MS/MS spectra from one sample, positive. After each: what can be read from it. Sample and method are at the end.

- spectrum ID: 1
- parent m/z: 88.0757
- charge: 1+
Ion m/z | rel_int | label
55.0545 | 6 | 
56.0497 | 1 | C3H6N+ (loss of CH4O)
60.0446 | 1 | C2H6NO+ (loss of C2H4)
70.0651 | 7 | C4H8N+ (loss of H2O)
71.0730 | 1 | 
88.0756 | 100 | C4H10NO+ (precursor)
Assignment: Ion C4H10NO+, likely [M+H]+ of C4H9NO; structure open. Confidence 0.94.
Ranked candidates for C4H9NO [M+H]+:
  2-(1-Aziridinyl)ethanol, OCCN1CC1 33%
  1-hydroxy-2,3-dimethylaziridine, CC1C(C)N1O 12%
  Isobutyramide, CC(C)C(N)=O 9%
  butanal oxime, CCCC=NO 7%
  none of these 39%

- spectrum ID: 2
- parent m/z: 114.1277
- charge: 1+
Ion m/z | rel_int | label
55.0545 | 100 | C4H7+ (loss of C3H9N)
69.0699 | 9 | C5H9+ (loss of C2H7N)
97.1011 | 44 | C7H13+ (loss of NH3)
114.1276 | 7 | C7H16N+ (precursor)
Assignment: Composition C7H16N+; not identified further. Confidence 1.00.
